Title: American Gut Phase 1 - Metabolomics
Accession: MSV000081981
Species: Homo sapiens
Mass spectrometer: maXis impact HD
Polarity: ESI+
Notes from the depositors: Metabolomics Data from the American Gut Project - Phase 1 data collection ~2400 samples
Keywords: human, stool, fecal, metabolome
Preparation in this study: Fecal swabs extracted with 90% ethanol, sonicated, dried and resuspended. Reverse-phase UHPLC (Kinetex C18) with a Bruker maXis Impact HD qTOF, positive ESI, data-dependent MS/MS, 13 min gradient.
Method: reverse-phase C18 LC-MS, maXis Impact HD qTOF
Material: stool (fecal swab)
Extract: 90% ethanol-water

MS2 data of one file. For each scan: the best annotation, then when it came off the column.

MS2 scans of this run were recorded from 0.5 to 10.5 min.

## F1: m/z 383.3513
strong (>30%): 127.1119 [C8H15O+] 110.1048 109.1009 [C8H13+]
medium (5-30%): 381.2625 365.3371 338.3412 321.3269 179.1823 173.1072 167.1773 137.1320 [C10H17+] 133.1003 95.0854 [C7H11+] 81.0704 [C6H9+]
## F2: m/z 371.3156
strong (>30%): 147.0653 [C6H11O4+] 129.0549 [C6H9O3+]
medium (5-30%): 369.3152 353.3620 352.3569 311.2951 259.1892 [C14H27O4+ (C8H16 lost)] 241.1762 130.0614 113.1337 111.0439 [C6H7O2+] 101.0586 [C5H9O2+] 89.0613
## F3: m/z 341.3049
strong (>30%): 324.2975 323.2935 [C21H39O2+ (H2O lost)] 305.2822 [C21H37O+ (2 H2O lost)] 287.2721 [C21H35+ (3 H2O lost)] 161.1331 [C12H17+ (C9H24O3 lost)] 135.1175 [C10H15+] 121.1017 [C9H13+] 95.0860 [C7H11+] 93.0691 [C7H9+] 81.0700 [C6H9+]
medium (5-30%): 149.1304 87.0427 83.0864 79.0553
## F4: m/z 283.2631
strong (>30%): 265.2514 [C18H33O+ (H2O lost)] 247.2418 [C18H31+ (2 H2O lost)] 139.1121 [C9H15O+ (C9H20O lost)] 125.0966 [C8H13O+ (C10H22O lost)] 121.1029 97.1004 [C7H13+ (C11H22O2 lost)] 95.0857 [C7H11+ (C11H24O2 lost)] 85.1011 [C6H13+ (C12H22O2 lost)]
medium (5-30%): 167.1435 [C11H19O+ (C7H16O lost)] 163.1470 149.1327 [C11H17+ (C7H18O2 lost)] 135.1165 [C10H15+ (C8H20O2 lost)] 111.1166 [C8H15+ (C10H20O2 lost)] 83.0845 [C6H11+]
## F5: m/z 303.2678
strong (>30%): 303.2698 [precursor] 95.0855 [C7H11+] 81.0696 [C6H9+] 81.0336 [C5H5O+]
medium (5-30%): 285.2552 135.1162 [C10H15+ (C11H20O lost)] 133.1017 123.0810 [C8H11O+ (C13H24 lost)] 121.1004 [C9H13+ (C12H22O lost)] 119.0851 [C9H11+ (C12H24O lost)] 97.1002 [C7H13+] 95.0495 [C6H7O+] 93.0692 [C7H9+] 83.0855 [C6H11+]
## F6: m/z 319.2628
strong (>30%): 319.2644 [precursor] 113.0596 [C6H9O2+] 81.0701 [C6H9+]
medium (5-30%): 301.2543 245.2284 223.1684 [C14H23O2+ (C7H12 lost)] 219.2077 137.1322 [C10H17+ (C11H18O2 lost)] 133.0971 123.1161 [C9H15+ (C12H20O2 lost)] 109.1004 [C8H13+] 95.0835 95.0505 93.0701 [C7H9+]
## F7: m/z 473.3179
strong (>30%): 473.3184 [precursor] 417.2561 [C25H38O3P+ (C4H8 lost)] 361.1934 [C21H30O3P+ (C8H16 lost)] 305.1301 [C17H22O3P+ (C12H24 lost)] 249.0675 [C13H14O3P+]
medium (5-30%): 418.2599 362.1973 306.1329 250.0701 173.0369 [C7H10O3P+]
## F8: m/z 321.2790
strong (>30%): 321.2790 [precursor]
medium (5-30%): 121.1012 [C9H13+] 95.0856 [C7H11+] 87.0434 [C4H7O2+] 81.0700 [C6H9+]
weak (<5%): 135.1177 119.0873 113.0606 109.1013 [C8H13+] 107.0847 [C8H11+] 93.0696 [C7H9+] 83.0859 [C6H11+] 81.0335 [C5H5O+] 79.0542 [C6H7+]

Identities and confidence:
F1 (383.3513): Ion formula C24H47O3+; adduct and structure open. RT 7.83 min.
F2 (371.3156): Tentative: Di(2-ethylhexyl) adipate (C22H42O4, [M+H]+), CCCCC(CC)COC(=O)CCCCC(=O)OCC(CC)CCCC, or a close isomer. Compound class: Lipids and lipid-like molecules / Fatty Acyls. RT 8.31 min.
F3 (341.3049): Ion formula C21H41O3+; adduct and structure open. RT 6.66 min.
F4 (283.2631): Ion formula C18H35O2+; adduct and structure open. RT 6.48 min.
F5 (303.2678): Ion formula C21H35O+; adduct and structure open. RT 7.32 min.
Possible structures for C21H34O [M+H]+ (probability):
  2-[(8Z,11Z)-heptadeca-8,11-dienyl]furan, CCCCCC=CCC=CCCCCCCCc1ccco1 11%
  none of these 89%
F6 (319.2628): Ion formula C21H35O2+; adduct and structure open. RT 6.56 min.
Possible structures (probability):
  Pregnanetriol, CC(O)C1(O)CCC2C3CCC4CC(O)CCC4(C)C3CCC21C as [M+H-H2O]+ 30%
  CC(=O)OC1CCC2C3CCC4CCCCC4(C)C3CCC12C as [M+H]+ 19%
  CC(=O)OC1CCC2CCC3C4CCCC4(C)CCC3C2(C)C1 as [M+H]+ 15%
  C=C(CCC=C(C)CCC=C(C)CCC=C(C)C)C(=O)OCC as [M+H]+ 4%
  none of these 32%
F7 (473.3179): Ion C29H46O3P+, likely [M+H]+ of C29H45O3P; structure open. Likely class: Benzene and substituted derivatives. RT 8.37 min.
Possible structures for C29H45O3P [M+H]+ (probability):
  CC(C)(C)c1ccc(OP(C)(=O)Oc2ccc(C(C)(C)C)cc2C(C)(C)C)c(C(C)(C)C)c1 25%
  bis(2,4-ditert-butylphenyl) methyl phosphite, COP(Oc1ccc(C(C)(C)C)cc1C(C)(C)C)Oc1ccc(C(C)(C)C)cc1C(C)(C)C 14%
  Cc1cc(C(C)(C)C)c(OP(O)Oc2ccc(C(C)(C)C)cc2C(C)(C)C)c(C(C)(C)C)c1 11%
  none of these 50%
F8 (321.2790): Ion formula C21H37O2+; adduct and structure open. RT 6.78 min.
